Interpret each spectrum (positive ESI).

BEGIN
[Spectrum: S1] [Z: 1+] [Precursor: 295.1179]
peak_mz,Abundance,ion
295.118,999,precursor
193.050,689,C10H9O4+
263.092,419,C14H15O5+ (CH4O lost)
203.070,157,C12H11O3+ (C3H8O3 lost)
211.060,146,C10H11O5+ (C5H8O lost)
221.081,121,C12H13O4+ (C3H6O2 lost)
237.076,105,C12H13O5+ (C3H6O lost)
245.081,99,C14H13O4+ (CH6O2 lost)
213.122,59,
193.086,49,C11H13O3+
175.076,47,C11H11O2+
277.180,45,
277.108,44,C15H17O5+ (H2O lost)
235.096,39,C13H15O4+ (C2H4O2 lost)
177.055,38,C10H9O3+
222.052,37,
217.086,37,C13H13O3+ (C2H6O3 lost)
119.060,33,
109.065,32,C7H9O+
109.101,32,C8H13+
95.085,31,C7H11+
121.101,30,
93.070,28,C7H9+
107.086,27,
123.080,27,
81.070,25,
207.101,24,
119.086,23,
259.170,23,
249.113,22,
95.049,22,
101.060,22,
189.091,22,
133.101,22,
212.118,21,
END
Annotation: Tentative composition C15H19O6+. tR 7.8 min.

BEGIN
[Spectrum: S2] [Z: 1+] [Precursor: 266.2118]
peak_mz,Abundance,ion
266.212,999,precursor
100.112,350,C6H14N+
123.117,296,C9H15+
121.101,288,
139.112,288,C9H15O+
196.170,174,C12H22NO+ (C4H6O lost)
83.086,119,C6H11+
107.086,85,C8H11+
248.201,71,C16H26NO+ (H2O lost)
81.070,69,C6H9+
167.107,63,C10H15O2+ (C6H13N lost)
95.086,57,C7H11+
114.092,55,C6H12NO+
149.096,46,C10H13O+
109.065,39,C7H9O+
131.086,38,C10H11+
248.137,33,
125.096,32,C8H13O+
248.171,31,
93.070,31,C7H9+
97.065,26,C6H9O+
184.134,17,C10H18NO2+ (C6H10 lost)
123.081,17,
91.054,16,C7H7+
105.070,16,C8H9+
119.085,16,C9H11+
117.091,15,C6H13O2+
109.101,15,C8H13+
206.127,15,
206.164,15,
189.127,14,C13H17O+ (C3H11NO lost)
207.138,14,
133.102,14,
224.201,13,
166.123,13,
192.146,13,
END
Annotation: The ion is C16H28NO2+. tR 7.8 min.

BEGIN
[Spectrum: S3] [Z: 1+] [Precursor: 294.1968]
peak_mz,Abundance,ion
294.197,999,precursor
212.118,220,C13H14N3+ (C6H10 lost)
119.060,156,C7H7N2+
195.092,78,C13H11N2+ (C6H13N lost)
94.065,66,C6H8N+
100.112,49,C6H14N+
219.115,21,
104.034,20,
83.086,13,C6H11+
201.140,11,C13H17N2+ (C6H7N lost)
107.086,11,C8H11+
168.102,10,
99.044,10,
276.198,9,
95.086,9,C7H11+
97.065,9,
135.081,8,
95.049,7,
81.070,7,
276.233,7,
END
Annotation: Ion C19H24N3+, likely [M+H]+ of C19H23N3; structure open. Class: Benzene and substituted derivatives. tR 7.8 min.
Possible structures for C19H23N3 [M+H]+ (probability): 2-cyclohexyl-1,3-diphenylguanidine, c1ccc(NC(=NC2CCCCC2)Nc2ccccc2)cc1, p=30% | none of these, p=70%

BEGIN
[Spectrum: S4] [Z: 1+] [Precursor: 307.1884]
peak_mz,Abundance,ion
307.188,999,precursor
153.091,108,C9H13O2+
95.049,100,C6H7O+
289.179,36,
93.070,32,C7H9+
107.086,30,C8H11+
275.162,27,C15H24NaO3+ (CH4O lost)
95.086,26,C7H11+
111.081,21,C7H11O+
243.175,20,
123.081,19,
121.101,19,
81.070,19,C6H9+
133.101,18,
271.169,17,
109.065,16,C7H9O+
97.065,16,C6H9O+
119.086,16,C9H11+
109.101,16,C8H13+
137.096,15,C9H13O+
135.081,15,C9H11O+
289.143,14,
205.123,14,C13H17O2+
145.101,14,C11H13+
99.044,14,C5H7O2+
149.096,14,C10H13O+
247.132,13,
125.096,13,C8H13O+
85.065,13,C5H9O+
163.112,12,C11H15O+
105.070,12,C8H9+
83.049,11,C5H7O+
261.186,11,
159.117,11,C12H15+
147.117,11,C11H15+
131.086,11,C10H11+
END
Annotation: The ion is C16H28NaO4+. This ion alone may not settle the call. tR 7.9 min.

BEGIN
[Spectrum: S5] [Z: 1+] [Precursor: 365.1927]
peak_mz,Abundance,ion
365.194,999,precursor
95.086,388,C7H11+
109.101,318,C8H13+
81.070,297,C6H9+
107.086,286,C8H11+
123.117,250,C9H15+
111.080,231,C7H11O+
121.101,208,
93.070,194,C7H9+
133.101,190,
105.070,181,C8H9+
95.049,173,C6H7O+
97.065,169,C6H9O+
119.086,168,C9H11+
137.096,168,C9H13O+
109.065,159,C7H9O+
135.117,155,C10H15+
151.112,153,C10H15O+
147.117,153,C11H15+
83.049,148,C5H7O+
149.133,145,C11H17+
161.133,143,C12H17+
99.044,128,C5H7O2+
123.081,117,
145.101,117,C11H13+
131.086,110,C10H11+
125.096,109,C8H13O+
153.091,107,C9H13O2+
85.065,103,C5H9O+
159.117,102,C12H15+
113.060,100,C6H9O2+
347.186,99,
79.055,96,C6H7+
127.075,94,C7H11O2+
155.107,93,C9H15O2+
167.107,90,C10H15O2+
END
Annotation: Formula only (level 4): C18H30O6, [M+Na]+. tR 7.9 min.

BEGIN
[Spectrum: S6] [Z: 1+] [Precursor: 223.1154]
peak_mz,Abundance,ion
163.058,999,C10H11S+ (C3H8O lost)
223.115,802,precursor
177.073,745,C11H13S+ (C2H6O lost)
172.125,459,C13H16+•
109.101,327,C8H13+
107.086,227,C8H11+
205.159,214,
205.104,210,C13H17S+ (H2O lost)
95.086,191,C7H11+
151.058,162,C9H11S+ (C4H8O lost)
176.065,162,C11H12S+•
187.148,161,
145.101,140,C11H13+ (C2H6OS lost)
121.101,137,
93.070,128,C7H9+
163.112,119,C11H15O+ (C2H4S lost)
205.122,118,
135.117,114,C10H15+ (C3H4OS lost)
119.086,113,C9H11+
81.070,110,C6H9+
177.127,110,C12H17O+ (CH2S lost)
147.117,104,C11H15+ (C2H4OS lost)
159.117,100,C12H15+ (CH4OS lost)
165.128,98,C11H17O+ (C2H2S lost)
149.096,96,C10H13O+ (C3H6S lost)
157.101,92,C12H13+ (CH6OS lost)
182.126,89,
163.148,89,C12H19+ (COS lost)
105.070,80,C8H9+
123.080,77,
181.122,75,
99.044,74,
125.096,74,C8H13O+ (C5H6S lost)
133.101,73,
131.086,67,C10H11+ (C3H8OS lost)
135.080,66,C9H11O+ (C4H8S lost)
END
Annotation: The ion is C13H19OS+. tR 7.9 min.

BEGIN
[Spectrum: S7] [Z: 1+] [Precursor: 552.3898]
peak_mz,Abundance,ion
552.390,999,precursor
516.369,610,C31H50NO5+ (2 H2O lost)
534.379,412,C31H52NO6+ (H2O lost)
498.358,385,C31H48NO4+ (3 H2O lost)
98.097,80,C6H12N+
480.348,64,C31H46NO3+ (H8O4 lost)
206.155,33,C13H20NO+
93.070,33,C7H9+
107.086,32,C8H11+
109.065,28,C7H9O+
150.128,26,C10H16N+
164.144,26,C11H18N+
95.086,25,C7H11+
182.118,23,
109.101,23,
290.212,22,
122.097,22,
168.102,20,
99.044,20,
95.049,19,
97.065,18,
END
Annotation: The ion is C31H54NO7+. tR 8.0 min.

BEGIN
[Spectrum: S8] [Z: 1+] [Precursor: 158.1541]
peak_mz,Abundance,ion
158.154,999,precursor
102.091,201,C5H12NO+ (C4H8 lost)
88.076,157,C4H10NO+ (C5H10 lost)
116.107,18,C6H14NO+ (C3H6 lost)
100.076,7,
END
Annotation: The ion is C9H20NO+. tR 8.0 min.

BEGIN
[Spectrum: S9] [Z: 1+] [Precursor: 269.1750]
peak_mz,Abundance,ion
107.086,999,C8H11+
147.117,751,C11H15+
193.122,722,C12H17O2+ (C3H8O2 lost)
105.070,619,C8H9+
95.086,591,C7H11+
233.154,552,C15H21O2+ (2 H2O lost)
81.070,499,C6H9+
135.081,419,C9H11O+
109.101,410,C8H13+
119.086,408,C9H11+
251.165,405,C15H23O3+ (H2O lost)
133.101,386,
93.070,362,C7H9+
153.091,340,C9H13O2+
121.101,337,
145.101,267,C11H13+
125.060,250,
79.054,243,C6H7+
251.200,242,
91.054,228,C7H7+
99.044,221,
131.086,213,C10H11+
123.081,196,
125.096,195,C8H13O+
109.065,188,C7H9O+
123.117,186,C9H15+
151.112,184,C10H15O+
135.117,182,C10H15+
137.096,180,C9H13O+
97.065,179,C6H9O+
173.133,179,C13H17+ (C2H8O4 lost)
205.159,177,
175.112,172,
85.065,168,
95.049,164,C6H7O+
159.117,159,C12H15+
END
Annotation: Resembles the [M+H-H2O]+ spectrum of FA 18:2;O3 (m/z 311.2217); the precursor differs by -C3H6. Ion formula C15H25O4+. The scaffold is a hypothesis. tR 8.1 min.

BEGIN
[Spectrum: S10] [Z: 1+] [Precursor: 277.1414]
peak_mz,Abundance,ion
277.142,999,precursor
235.133,137,C14H19O3+ (H3NaO lost)
184.133,55,
100.039,44,
217.086,40,
193.142,38,
157.050,35,C7H9O4+
259.170,33,
259.134,27,
95.086,21,C7H11+
192.139,21,
121.101,20,
107.086,20,C8H11+
81.070,19,C6H9+
231.175,19,
93.070,16,C7H9+
217.121,16,
109.101,16,C8H13+
231.138,16,
119.086,16,C9H11+
123.081,16,
109.065,15,C7H9O+
105.070,14,C8H9+
133.101,13,
145.102,13,C11H13+
95.049,13,C6H7O+
131.086,12,C10H11+
165.069,12,
126.092,12,
135.117,12,C10H15+
85.101,12,C6H13+
159.117,11,C12H15+
157.101,11,C12H13+
171.117,11,C13H15+
161.096,11,C11H13O+
213.164,11,
END
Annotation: The ion is C14H22NaO4+. This ion alone may not settle the call. tR 8.1 min.

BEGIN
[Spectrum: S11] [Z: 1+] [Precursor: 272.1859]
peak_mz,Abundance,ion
99.044,999,C5H7O2+
237.149,868,C14H21O3+ (H2O + NH3 lost)
109.101,305,C8H13+
179.107,220,C11H15O2+ (C3H11NO2 lost)
219.138,125,C14H19O2+ (2 H2O + NH3 lost)
161.096,111,C11H13O+
177.128,109,C12H17O+ (C2H9NO3 lost)
155.107,97,C9H15O2+
119.086,85,C9H11+
159.117,64,C12H15+
114.091,61,
209.154,60,C13H21O2+ (CH5NO2 lost)
137.096,58,C9H13O+
95.086,55,C7H11+
201.127,55,C14H17O+ (H9NO3 lost)
121.101,55,
195.138,52,C12H19O2+ (C2H7NO2 lost)
86.060,51,
127.112,49,C8H15O+
135.081,45,C9H11O+
109.065,44,C7H9O+
123.081,38,
133.101,38,
107.086,38,
83.049,35,
167.107,34,
195.102,34,
81.070,30,
149.096,30,
END
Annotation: Ion C14H26NO4+, likely [M+NH4]+ of C14H22O4; structure open. tR 8.1 min.

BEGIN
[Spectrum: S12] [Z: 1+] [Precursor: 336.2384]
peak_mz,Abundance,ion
129.128,999,C8H17O+
111.117,968,C8H15+
215.165,425,C12H23O3+
187.169,48,C11H23O2+
95.085,41,C7H11+
81.070,40,C6H9+
83.086,36,
85.065,32,
107.086,31,
260.138,31,
END
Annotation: Ion C16H34NO6+, likely [M+NH4]+ of C16H30O6; structure open. tR 8.2 min.

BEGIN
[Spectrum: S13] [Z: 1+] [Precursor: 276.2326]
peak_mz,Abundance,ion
276.233,999,precursor
192.138,175,C12H18NO+ (C6H12 lost)
126.091,46,C7H12NO+
95.086,17,C7H11+
107.086,16,C8H11+
125.096,15,C8H13O+
109.101,15,C8H13+
86.060,14,C4H8NO+
81.070,13,C6H9+
121.101,12,
258.221,11,
93.070,11,C7H9+
235.169,11,
167.107,9,
85.065,9,C5H9O+
152.107,8,C9H14NO+
135.117,8,C10H15+
99.081,8,C6H11O+
139.112,8,C9H15O+
105.070,8,C8H9+
99.044,7,
189.044,7,
97.065,7,C6H9O+
258.155,7,
95.049,7,
235.133,7,
111.081,7,
119.086,7,
133.102,6,
150.092,6,
83.050,6,
109.065,6,
113.060,6,
258.122,5,
149.084,5,
91.055,5,
END
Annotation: The ion is C18H30NO+. tR 8.2 min.

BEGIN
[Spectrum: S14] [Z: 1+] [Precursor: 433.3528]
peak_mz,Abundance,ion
95.086,999,C7H11+
361.311,884,C24H41O2+ (H8O4 lost)
81.070,864,C6H9+
109.101,699,C8H13+
121.101,481,
135.117,451,C10H15+
123.117,354,C9H15+
107.086,325,C8H11+
379.321,311,C24H43O3+ (3 H2O lost)
93.070,263,C7H9+
83.086,260,C6H11+
149.133,250,C11H17+
97.101,204,C7H13+
343.300,197,C24H39O+ (H10O5 lost)
119.086,158,C9H11+
133.101,155,
147.117,140,C11H15+
95.049,135,C6H7O+
85.065,131,C5H9O+
79.055,124,C6H7+
137.133,111,C10H17+
163.148,109,C12H19+
123.081,107,
161.133,106,C12H17+
159.117,105,C12H15+
195.138,104,C12H19O2+
149.097,101,C10H13O+
105.070,101,C8H9+
181.122,100,C11H17O2+
109.065,96,C7H9O+
131.086,96,C10H11+
153.091,91,C9H13O2+
91.054,91,C7H7+
111.117,89,C8H15+
187.148,88,C14H19+
163.112,88,C11H15O+
END
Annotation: Ion C24H49O6+, likely [M+H]+ of C24H48O6; structure open. Class: Fatty Acyls. tR 8.2 min.

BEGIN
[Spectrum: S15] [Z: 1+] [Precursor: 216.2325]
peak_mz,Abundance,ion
216.233,999,precursor
76.076,258,C3H10NO+
85.101,195,C6H13+
96.089,110,
95.086,101,C7H11+
152.152,66,
110.105,61,
81.070,55,C6H9+
90.091,48,C4H12NO+
109.101,44,C8H13+
83.086,44,C6H11+
162.136,42,
82.073,41,
85.065,36,C5H9O+
144.138,32,C8H18NO+ (C5H12 lost)
84.089,29,
122.105,29,
97.065,26,
198.221,23,C13H28N+ (H2O lost)
121.101,23,
109.065,23,
93.070,20,
127.075,18,
107.086,15,
95.049,14,
166.167,14,
127.112,14,
134.105,14,
173.083,13,
111.081,13,
97.101,12,C7H13+
94.073,11,
120.089,11,
141.091,11,
105.070,11,
128.083,11,
END
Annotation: Ion C13H30NO+, likely [M+H]+ of C13H29NO; structure open. tR 8.2 min.

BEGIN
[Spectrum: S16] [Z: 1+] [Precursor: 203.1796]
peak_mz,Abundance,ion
203.180,999,precursor
95.086,638,C7H11+
147.117,525,C11H15+ (C4H8 lost)
133.101,514,
105.070,422,C8H9+ (C7H14 lost)
109.101,357,C8H13+ (C7H10 lost)
121.101,320,
119.086,278,C9H11+ (C6H12 lost)
107.086,197,C8H11+ (C7H12 lost)
161.133,192,C12H17+ (C3H6 lost)
81.070,187,C6H9+
93.070,148,C7H9+
91.054,117,C7H7+
123.117,110,C9H15+ (C6H8 lost)
175.148,76,C13H19+ (C2H4 lost)
83.086,68,C6H11+
97.101,65,C7H13+
135.117,64,C10H15+ (C5H8 lost)
157.101,61,
145.101,57,C11H13+ (C4H10 lost)
175.112,54,
79.054,53,C6H7+
159.117,52,C12H15+ (C3H8 lost)
77.006,51,
143.086,51,
161.096,43,
185.133,39,
185.096,36,
131.086,34,C10H11+ (C5H12 lost)
160.125,27,
147.081,26,
97.065,23,
129.070,22,
85.101,22,
117.070,20,
END
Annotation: The ion is C15H23+. tR 8.3 min.

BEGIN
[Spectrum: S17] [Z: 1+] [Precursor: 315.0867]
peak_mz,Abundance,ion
187.075,999,C12H11O2+
315.087,720,precursor
282.053,222,C16H10O5+•
300.063,99,
199.075,99,C13H11O2+
269.154,97,
254.058,91,
213.091,75,C14H13O2+
227.143,45,
81.070,38,
END
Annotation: Ion C17H15O6+, likely [M+H]+ of C17H14O6; structure open. tR 8.4 min.
Possible structures for C17H14O6 [M+H]+ (probability): 2,8-dihydroxy-1,3-dimethoxy-7-methylanthracene-9,10-dione, COc1cc2c(c(OC)c1O)C(=O)c1c(ccc(C)c1O)C2=O, p=4% | 1,3-dihydroxy-2,8-dimethoxy-6-methylanthraquinone, COc1cc(C)cc2c1C(=O)c1c(cc(O)c(OC)c1O)C2=O, p=4% | COc1ccc2c(c1OC)C(=O)c1cc(O)c(C)c(O)c1C2=O, p=4% | none of these, p=88%

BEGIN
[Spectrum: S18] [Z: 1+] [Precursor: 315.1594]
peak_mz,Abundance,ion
187.076,999,C12H11O2+
315.159,352,precursor
282.052,131,
269.154,117,C18H21O2+ (CH2O2 lost)
199.075,91,C13H11O2+
213.091,67,C14H13O2+
300.063,60,
254.058,53,
227.143,50,C16H19O+ (C3H4O3 lost)
81.070,41,C6H9+
95.086,33,
END
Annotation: The ion is C19H23O4+. tR 8.4 min.

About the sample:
Source given for the study: environmental samples
Acquired on: Q Exactive
Material: aerosol filter extract
Project: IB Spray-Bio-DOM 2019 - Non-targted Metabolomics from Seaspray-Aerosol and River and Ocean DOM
